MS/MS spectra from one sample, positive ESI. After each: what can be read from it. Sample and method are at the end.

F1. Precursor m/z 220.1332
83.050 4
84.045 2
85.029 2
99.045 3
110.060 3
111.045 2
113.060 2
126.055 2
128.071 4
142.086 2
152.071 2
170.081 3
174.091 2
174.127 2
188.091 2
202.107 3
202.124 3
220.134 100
Ion formula C13H18NO2+; adduct and structure open. Confidence 0.97. Observed at 0.8 min.
Annotated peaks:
  220.134 C13H18NO2+ (precursor)
  202.124 C13H16NO+
  152.071 C8H10NO2+
  142.086 C7H12NO2+
  128.071 C6H10NO2+
  126.055 C6H8NO2+
  113.060 C6H9O2+
  111.045 C6H7O2+
  110.060 C6H8NO+
  99.045 C5H7O2+
  85.029 C4H5O2+
  84.045 C4H6NO+
  83.050 C5H7O+

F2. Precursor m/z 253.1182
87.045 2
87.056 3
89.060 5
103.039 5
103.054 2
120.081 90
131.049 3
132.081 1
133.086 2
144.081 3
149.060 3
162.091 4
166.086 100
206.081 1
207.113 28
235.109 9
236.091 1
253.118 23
Ser-phe, NC(CO)C(=O)NC(Cc1ccccc1)C(=O)O or a close isomer (C12H16N2O4, [M+H]+). Confidence 0.91. Observed at 2.2 min.
Annotated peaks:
  253.118 C12H17N2O4+ (precursor)
  235.109 C12H15N2O3+
  207.113 C11H15N2O2+
  166.086 C9H12NO2+
  162.091 C10H12NO+
  120.081 C8H10N+
  103.039 C4H7O3+
  89.060 C4H9O2+
Ranked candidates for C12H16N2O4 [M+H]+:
  Ser-phe, NC(CO)C(=O)NC(Cc1ccccc1)C(=O)O, p=91%
  not listed, p=9%

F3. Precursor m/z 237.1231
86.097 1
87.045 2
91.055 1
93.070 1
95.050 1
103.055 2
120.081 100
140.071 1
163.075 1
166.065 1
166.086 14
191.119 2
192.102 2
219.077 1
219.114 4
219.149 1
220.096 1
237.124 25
Likely formula C12H16N2O3 ([M+H]+, ion C12H17N2O3+). Confidence 0.97. Observed at 2.1 min.
Annotated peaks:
  237.124 C12H17N2O3+ (precursor)
  219.114 C12H15N2O2+
  166.086 C9H12NO2+
  120.081 C8H10N+
Ranked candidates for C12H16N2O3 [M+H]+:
  2-(ethylcarbamoylamino)-3-phenylpropanoic acid, CCNC(=O)NC(Cc1ccccc1)C(=O)O, p=14%
  Ala-phe, CC(N)C(=O)NC(Cc1ccccc1)C(=O)O, p=11%
  beta-Ala-Phe, NCCC(=O)NC(Cc1ccccc1)C(=O)O, p=5%
  not listed, p=70%

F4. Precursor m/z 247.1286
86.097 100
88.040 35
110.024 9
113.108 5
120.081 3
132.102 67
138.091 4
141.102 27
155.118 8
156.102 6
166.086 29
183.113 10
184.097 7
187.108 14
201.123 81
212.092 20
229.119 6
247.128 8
Likely formula C10H18N2O5 ([M+H]+, ion C10H19N2O5+). Confidence 0.92. Observed at 2.0 min.
Annotated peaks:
  247.128 C10H19N2O5+ (precursor)
  229.119 C10H17N2O4+
  212.092 C10H14NO4+
  201.123 C9H17N2O3+
  187.108 C8H15N2O3+
  184.097 C9H14NO3+
  183.113 C9H15N2O2+
  166.086 C9H12NO2+
  156.102 C8H14NO2+
  155.118 C8H15N2O+
  141.102 C7H13N2O+
  138.091 C8H12NO+
  132.102 C6H14NO2+
  113.108 C6H13N2+
  110.024 C5H4NO2+
  88.040 C3H6NO2+
  86.097 C5H12N+
Ranked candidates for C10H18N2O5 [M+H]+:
  beta-Aspartylleucine, CC(C)CC(NC(=O)CC(N)C(=O)O)C(=O)O, p=43%
  Asp-Ile, CCC(C)C(NC(=O)C(N)CC(=O)O)C(=O)O, p=3%
  not listed, p=54%

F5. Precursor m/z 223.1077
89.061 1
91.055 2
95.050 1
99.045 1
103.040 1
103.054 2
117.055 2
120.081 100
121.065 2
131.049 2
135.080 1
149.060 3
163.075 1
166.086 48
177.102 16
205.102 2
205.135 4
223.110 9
Putatively Glycyl-L-phenylalanine (C11H14N2O3, [M+H]+): NCC(=O)NC(Cc1ccccc1)C(=O)O. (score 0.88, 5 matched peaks). Observed at 2.4 min.
Annotated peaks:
  223.110 C11H15N2O3+ (precursor)
  177.102 C10H13N2O+
  166.086 C9H12NO2+ from *NC(Cc1ccccc1)C(=O)O
  149.060 C9H9O2+ from *C(Cc1ccccc1)C(=O)O
  131.049 C9H7O+
  120.081 C8H10N+ phenylalanine immonium
  103.054 C8H7+

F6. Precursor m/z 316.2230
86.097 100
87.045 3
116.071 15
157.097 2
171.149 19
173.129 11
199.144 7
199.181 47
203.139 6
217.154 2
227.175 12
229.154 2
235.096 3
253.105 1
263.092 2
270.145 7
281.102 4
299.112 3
Likely formula C15H29N3O4 ([M+H]+, ion C15H30N3O4+). Confidence 0.97. Observed at 3.0 min.
Annotated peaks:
  227.175 C12H23N2O2+
  203.139 C9H19N2O3+
  199.181 C11H23N2O+
  199.144 C10H19N2O2+
  173.129 C8H17N2O2+
  171.149 C9H19N2O+
  116.071 C5H10NO2+
  86.097 C5H12N+
Ranked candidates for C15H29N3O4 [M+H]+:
  Leu-Leu-Ala, CC(C)CC(N)C(=O)NC(CC(C)C)C(=O)NC(C)C(=O)O, p=13%
  Leu-Ile-Ala, CCC(C)C(NC(=O)C(N)CC(C)C)C(=O)NC(C)C(=O)O, p=6%
  Ile-Leu-Ala, CCC(C)C(N)C(=O)NC(CC(C)C)C(=O)NC(C)C(=O)O, p=5%
  Ile-Ile-Ala, CCC(C)C(N)C(=O)NC(C(=O)NC(C)C(=O)O)C(C)CC, p=4%
  not listed, p=72%

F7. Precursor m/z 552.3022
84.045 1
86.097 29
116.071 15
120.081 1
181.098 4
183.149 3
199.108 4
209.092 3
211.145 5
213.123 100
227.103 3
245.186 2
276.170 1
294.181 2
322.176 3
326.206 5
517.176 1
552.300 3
Likely formula C26H41N5O8 ([M+H]+, ion C26H42N5O8+). Confidence 0.95. Observed at 3.6 min.
Annotated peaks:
  552.300 C26H42N5O8+ (precursor)
  213.123 C10H17N2O3+
  211.145 C11H19N2O2+
  199.108 C9H15N2O3+
  116.071 C5H10NO2+
  86.097 C5H12N+

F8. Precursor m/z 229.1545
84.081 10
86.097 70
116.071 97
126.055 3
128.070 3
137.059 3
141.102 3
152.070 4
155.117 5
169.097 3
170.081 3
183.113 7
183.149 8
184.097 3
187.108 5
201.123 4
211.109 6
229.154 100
Likely formula C11H20N2O3 ([M+H]+, ion C11H21N2O3+). Confidence 0.94. Observed at 1.1 min.
Annotated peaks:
  229.154 C11H21N2O3+ (precursor)
  201.123 C9H17N2O3+
  187.108 C8H15N2O3+
  183.149 C10H19N2O+
  183.113 C9H15N2O2+
  155.117 C8H15N2O+
  116.071 C5H10NO2+
  86.097 C5H12N+
  84.081 C5H10N+
Ranked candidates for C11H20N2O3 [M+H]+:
  H-Ile-Pro-OH, CCC(C)C(N)C(=O)N1CCCC1C(=O)O, p=17%
  Leucylproline, CC(C)CC(N)C(=O)N1CCCC1C(=O)O, p=14%
  not listed, p=69%

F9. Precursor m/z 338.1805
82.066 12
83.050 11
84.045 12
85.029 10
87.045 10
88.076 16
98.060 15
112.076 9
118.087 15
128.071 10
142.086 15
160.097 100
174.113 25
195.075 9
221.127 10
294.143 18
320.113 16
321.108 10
Ion formula C14H28NO8+; adduct and structure open. Confidence 0.99. Observed at 0.9 min.
Annotated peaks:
  174.113 C8H16NO3+
  160.097 C7H14NO3+
  142.086 C7H12NO2+
  128.071 C6H10NO2+
  118.087 C5H12NO2+
  112.076 C6H10NO+
  98.060 C5H8NO+
  88.076 C4H10NO+
  87.045 C4H7O2+
  85.029 C4H5O2+
  84.045 C4H6NO+
  83.050 C5H7O+
  82.066 C5H8N+

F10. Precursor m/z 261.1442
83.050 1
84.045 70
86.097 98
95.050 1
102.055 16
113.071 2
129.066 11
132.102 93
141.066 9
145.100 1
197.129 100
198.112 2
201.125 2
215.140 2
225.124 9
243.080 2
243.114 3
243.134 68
Ion formula C11H21N2O5+; adduct and structure open. Confidence 1.00. Observed at 2.1 min.
Annotated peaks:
  243.134 C11H19N2O4+
  225.124 C11H17N2O3+
  197.129 C10H17N2O2+
  141.066 C6H9N2O2+
  132.102 C6H14NO2+
  129.066 C5H9N2O2+
  102.055 C4H8NO2+
  86.097 C5H12N+
  84.045 C4H6NO+

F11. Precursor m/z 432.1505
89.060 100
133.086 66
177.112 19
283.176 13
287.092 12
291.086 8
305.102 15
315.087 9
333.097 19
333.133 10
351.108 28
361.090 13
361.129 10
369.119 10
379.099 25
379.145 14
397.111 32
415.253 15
Likely formula C18H22O11 ([M+NH4]+, ion C18H26NO11+). Confidence 0.94. Observed at 2.6 min.
Annotated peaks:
  369.119 C17H21O9+
  351.108 C17H19O8+
  333.097 C17H17O7+
  315.087 C17H15O6+
  305.102 C16H17O6+
  291.086 C15H15O6+
  287.092 C16H15O5+
  177.112 C8H17O4+
  133.086 C6H13O3+
  89.060 C4H9O2+

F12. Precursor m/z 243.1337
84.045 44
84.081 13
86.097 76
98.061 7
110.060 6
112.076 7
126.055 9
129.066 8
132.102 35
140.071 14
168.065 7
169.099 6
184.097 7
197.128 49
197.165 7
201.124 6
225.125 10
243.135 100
Ion formula C11H19N2O4+; adduct and structure open. Confidence 1.00. Observed at 1.2 min.
Annotated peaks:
  243.135 C11H19N2O4+ (precursor)
  225.125 C11H17N2O3+
  201.124 C9H17N2O3+
  197.128 C10H17N2O2+
  184.097 C9H14NO3+
  168.065 C8H10NO3+
  140.071 C7H10NO2+
  132.102 C6H14NO2+
  129.066 C5H9N2O2+
  126.055 C6H8NO2+
  112.076 C6H10NO+
  110.060 C6H8NO+
  98.061 C5H8NO+
  86.097 C5H12N+
  84.081 C5H10N+
  84.045 C4H6NO+

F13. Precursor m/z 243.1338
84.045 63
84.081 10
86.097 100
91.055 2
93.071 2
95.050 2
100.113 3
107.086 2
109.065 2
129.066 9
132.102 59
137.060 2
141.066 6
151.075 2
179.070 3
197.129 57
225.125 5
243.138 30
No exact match. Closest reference: Pyroglutamylvaline, CC(C)C(NC(=O)C1CCC(=O)N1)C(=O)O ([M+H]+ 229.1183), shifted by +14.0157 (+CH2). (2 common, 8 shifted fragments) Formula C11H18N2O4, [M+H]+. Probably one more CH2 (methylated form or homolog); the site is not known. The scaffold is a hypothesis. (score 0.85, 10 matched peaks) Co-elutes with F10, which gives this ion as a fragment: possibly formed in the source. Observed at 2.1 min.
Annotated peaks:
  197.129 C10H17N2O2+
  132.102 C6H14NO2+
  129.066 C5H9N2O2+
  100.113 C6H14N+
  86.097 C5H12N+
  84.081 C5H10N+
  84.045 C4H6NO+

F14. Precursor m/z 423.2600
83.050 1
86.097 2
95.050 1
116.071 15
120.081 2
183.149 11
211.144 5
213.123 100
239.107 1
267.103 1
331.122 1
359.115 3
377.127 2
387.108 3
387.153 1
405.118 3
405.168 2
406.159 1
Likely formula C21H34N4O5 ([M+H]+, ion C21H35N4O5+). Confidence 0.97. Observed at 2.9 min.
Annotated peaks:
  213.123 C10H17N2O3+
  211.144 C11H19N2O2+
  183.149 C10H19N2O+
  116.071 C5H10NO2+
Ranked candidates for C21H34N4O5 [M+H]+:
  CCC(C)C(NC(=O)C1CCCN1)C(=O)N1CCCC1C(=O)N1CCCC1C(=O)O (in silico), p=8%
  CC(C)CC(NC(=O)C1CCCN1)C(=O)N1CCCC1C(=O)N1CCCC1C(=O)O (in silico), p=4%
  not listed, p=88%

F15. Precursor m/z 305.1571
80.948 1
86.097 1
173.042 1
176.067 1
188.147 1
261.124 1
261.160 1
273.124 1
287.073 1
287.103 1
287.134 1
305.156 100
No annotation. Observed at 0.8 min.

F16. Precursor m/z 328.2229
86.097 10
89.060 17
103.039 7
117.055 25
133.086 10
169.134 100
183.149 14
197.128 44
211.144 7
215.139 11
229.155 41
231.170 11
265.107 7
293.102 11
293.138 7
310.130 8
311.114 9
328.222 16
Likely formula C16H29N3O4 ([M+H]+, ion C16H30N3O4+). Confidence 0.93. Observed at 3.6 min.
Annotated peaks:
  328.222 C16H30N3O4+ (precursor)
  231.170 C11H23N2O3+
  229.155 C11H21N2O3+
  215.139 C10H19N2O3+
  211.144 C11H19N2O2+
  197.128 C10H17N2O2+
  183.149 C10H19N2O+
  169.134 C9H17N2O+
  117.055 C5H9O3+
  103.039 C4H7O3+
  86.097 C5H12N+

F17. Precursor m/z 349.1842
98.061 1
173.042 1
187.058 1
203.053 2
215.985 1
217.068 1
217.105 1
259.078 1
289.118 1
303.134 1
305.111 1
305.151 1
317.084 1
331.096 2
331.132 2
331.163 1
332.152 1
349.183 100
Unassigned. Observed at 0.7 min.

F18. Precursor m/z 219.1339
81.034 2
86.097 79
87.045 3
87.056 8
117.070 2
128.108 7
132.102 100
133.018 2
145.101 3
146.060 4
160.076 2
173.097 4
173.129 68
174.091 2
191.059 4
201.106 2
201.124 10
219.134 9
Tentative: Serylleucine (C9H18N2O4, [M+H]+), CC(C)CC(NC(=O)C(N)CO)C(=O)O, or a close isomer. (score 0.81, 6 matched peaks). Observed at 1.5 min.
Annotated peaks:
  219.134 C9H19N2O4+ (precursor)
  201.124 C9H17N2O3+
  173.129 C8H17N2O2+
  132.102 C6H14NO2+
  87.056 C3H7N2O+
  86.097 C5H12N+

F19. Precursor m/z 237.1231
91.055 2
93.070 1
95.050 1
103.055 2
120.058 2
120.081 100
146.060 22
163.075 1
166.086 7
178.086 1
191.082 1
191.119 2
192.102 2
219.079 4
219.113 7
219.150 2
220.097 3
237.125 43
Likely formula C12H16N2O3 ([M+H]+, ion C12H17N2O3+). Confidence 0.95. Observed at 1.1 min.
Annotated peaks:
  237.125 C12H17N2O3+ (precursor)
  219.113 C12H15N2O2+
  166.086 C9H12NO2+
  146.060 C9H8NO+
  120.081 C8H10N+
Ranked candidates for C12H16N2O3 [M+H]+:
  2-(ethylcarbamoylamino)-3-phenylpropanoic acid, CCNC(=O)NC(Cc1ccccc1)C(=O)O, p=14%
  Ala-phe, CC(N)C(=O)NC(Cc1ccccc1)C(=O)O, p=11%
  beta-Ala-Phe, NCCC(=O)NC(Cc1ccccc1)C(=O)O, p=5%
  not listed, p=70%

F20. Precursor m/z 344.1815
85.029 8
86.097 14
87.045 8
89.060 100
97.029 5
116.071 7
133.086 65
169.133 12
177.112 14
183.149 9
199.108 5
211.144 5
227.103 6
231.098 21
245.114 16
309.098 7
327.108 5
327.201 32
Likely formula C15H25N3O6 ([M+H]+, ion C15H26N3O6+). Confidence 0.98. Observed at 0.9 min.
Annotated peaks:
  245.114 C10H17N2O5+
  231.098 C9H15N2O5+
  227.103 C10H15N2O4+
  211.144 C11H19N2O2+
  199.108 C9H15N2O3+
  183.149 C10H19N2O+
  177.112 C8H17O4+
  169.133 C9H17N2O+
  133.086 C6H13O3+
  116.071 C5H10NO2+
  97.029 C5H5O2+
  89.060 C4H9O2+
  87.045 C4H7O2+
  86.097 C5H12N+
  85.029 C4H5O2+

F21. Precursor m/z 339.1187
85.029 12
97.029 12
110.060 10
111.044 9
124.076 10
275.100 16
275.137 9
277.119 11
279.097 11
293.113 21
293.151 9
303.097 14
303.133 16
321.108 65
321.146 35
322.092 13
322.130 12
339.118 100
Ion formula C15H19N2O7+; adduct and structure open. Confidence 0.95. Observed at 1.0 min.
Annotated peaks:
  339.118 C15H19N2O7+ (precursor)
  322.092 C15H16NO7+
  321.108 C15H17N2O6+
  279.097 C13H15N2O5+
  277.119 C14H17N2O4+
  275.100 C11H17NO7+•
  124.076 C7H10NO+
  111.044 C6H7O2+
  110.060 C6H8NO+
  97.029 C5H5O2+
  85.029 C4H5O2+

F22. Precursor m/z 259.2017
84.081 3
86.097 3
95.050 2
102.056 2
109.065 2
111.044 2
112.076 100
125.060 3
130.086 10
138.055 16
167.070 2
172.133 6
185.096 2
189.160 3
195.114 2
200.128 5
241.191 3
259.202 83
Ion formula C13H27N2O3+; adduct and structure open. Confidence 0.98. Observed at 1.6 min.
Annotated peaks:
  259.202 C13H27N2O3+ (precursor)
  200.128 C10H18NO3+
  172.133 C9H18NO2+
  138.055 C7H8NO2+
  130.086 C6H12NO2+
  112.076 C6H10NO+

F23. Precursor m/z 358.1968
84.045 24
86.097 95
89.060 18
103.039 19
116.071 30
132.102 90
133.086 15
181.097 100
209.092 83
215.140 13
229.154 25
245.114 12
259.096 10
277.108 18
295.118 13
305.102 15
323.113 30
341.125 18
Likely formula C16H27N3O6 ([M+H]+, ion C16H28N3O6+). Confidence 0.95. Observed at 2.8 min.
Annotated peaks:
  245.114 C10H17N2O5+
  229.154 C11H21N2O3+
  215.140 C10H19N2O3+
  209.092 C10H13N2O3+
  181.097 C9H13N2O2+
  133.086 C6H13O3+
  132.102 C6H14NO2+
  116.071 C5H10NO2+
  103.039 C4H7O3+
  89.060 C4H9O2+
  86.097 C5H12N+
  84.045 C4H6NO+

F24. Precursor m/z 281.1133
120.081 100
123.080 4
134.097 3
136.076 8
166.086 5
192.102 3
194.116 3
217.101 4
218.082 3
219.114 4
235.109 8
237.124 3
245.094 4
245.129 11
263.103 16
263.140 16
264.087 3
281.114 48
Ion formula C13H17N2O5+; adduct and structure open. Confidence 1.00. Observed at 1.1 min.
Annotated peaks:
  281.114 C13H17N2O5+ (precursor)
  263.103 C13H15N2O4+
  166.086 C9H12NO2+
  136.076 C8H10NO+
  120.081 C8H10N+

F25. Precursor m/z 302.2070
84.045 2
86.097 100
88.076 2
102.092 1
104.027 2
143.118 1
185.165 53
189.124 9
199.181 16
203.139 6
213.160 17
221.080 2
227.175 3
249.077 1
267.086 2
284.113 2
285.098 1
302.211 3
Likely formula C14H27N3O4 ([M+H]+, ion C14H28N3O4+). Confidence 0.99. Observed at 2.3 min.
Annotated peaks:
  302.211 C14H28N3O4+ (precursor)
  213.160 C11H21N2O2+
  203.139 C9H19N2O3+
  199.181 C11H23N2O+
  189.124 C8H17N2O3+
  185.165 C10H21N2O+
  86.097 C5H12N+

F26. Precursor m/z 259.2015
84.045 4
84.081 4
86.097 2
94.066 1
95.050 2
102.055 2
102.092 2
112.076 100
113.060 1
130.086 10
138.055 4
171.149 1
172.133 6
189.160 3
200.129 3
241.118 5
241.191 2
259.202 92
Ion formula C13H27N2O3+; adduct and structure open. Confidence 0.98. Observed at 1.1 min.
Annotated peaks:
  259.202 C13H27N2O3+ (precursor)
  172.133 C9H18NO2+
  138.055 C7H8NO2+
  130.086 C6H12NO2+
  112.076 C6H10NO+
  84.081 C5H10N+

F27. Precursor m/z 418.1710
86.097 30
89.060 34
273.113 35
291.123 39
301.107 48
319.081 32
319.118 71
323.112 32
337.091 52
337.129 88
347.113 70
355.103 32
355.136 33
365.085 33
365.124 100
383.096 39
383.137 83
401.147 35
Ion formula C18H28NO10+; adduct and structure open. Confidence 1.00. Observed at 3.2 min.
Annotated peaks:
  365.124 C18H21O8+
  355.103 C16H19O9+
  347.113 C18H19O7+
  337.129 C17H21O7+
  323.112 C16H19O7+
  319.118 C17H19O6+
  301.107 C17H17O5+
  291.123 C16H19O5+
  273.113 C16H17O4+
  89.060 C4H9O2+

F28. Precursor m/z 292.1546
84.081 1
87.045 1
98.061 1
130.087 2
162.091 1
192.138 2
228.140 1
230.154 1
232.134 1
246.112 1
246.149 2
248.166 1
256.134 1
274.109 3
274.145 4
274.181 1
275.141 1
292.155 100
Ion formula C16H22NO4+; adduct and structure open. Confidence 0.96. Observed at 0.7 min.
Annotated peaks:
  292.155 C16H22NO4+ (precursor)
  274.145 C16H20NO3+
  256.134 C16H18NO2+
  248.166 C15H22NO2+
  246.149 C15H20NO2+
  232.134 C14H18NO2+
  230.154 C15H20NO+
  228.140 C15H18NO+
  192.138 C12H18NO+
  162.091 C10H12NO+
  130.087 C6H12NO2+
  98.061 C5H8NO+
  87.045 C4H7O2+
  84.081 C5H10N+

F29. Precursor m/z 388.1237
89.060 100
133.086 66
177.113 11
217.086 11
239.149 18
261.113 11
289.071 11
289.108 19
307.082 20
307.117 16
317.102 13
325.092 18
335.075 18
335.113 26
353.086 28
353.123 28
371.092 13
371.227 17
Likely formula C16H18O10 ([M+NH4]+, ion C16H22NO10+). Confidence 0.97. Observed at 2.2 min.
Annotated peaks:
  325.092 C15H17O8+
  307.082 C15H15O7+
  289.071 C15H13O6+
  261.113 C15H17O4+
  217.086 C13H13O3+
  177.113 C8H17O4+
  133.086 C6H13O3+
  89.060 C4H9O2+

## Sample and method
Source given for the study: environmental samples
MS platform: Q Exactive
Preparation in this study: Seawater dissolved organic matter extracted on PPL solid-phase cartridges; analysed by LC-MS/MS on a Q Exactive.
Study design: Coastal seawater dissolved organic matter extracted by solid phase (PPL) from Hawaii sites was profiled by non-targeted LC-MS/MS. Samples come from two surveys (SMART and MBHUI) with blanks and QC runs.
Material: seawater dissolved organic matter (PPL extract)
Setting: coastal survey (MBHUI)
Extract: PPL solid phase extraction
Project: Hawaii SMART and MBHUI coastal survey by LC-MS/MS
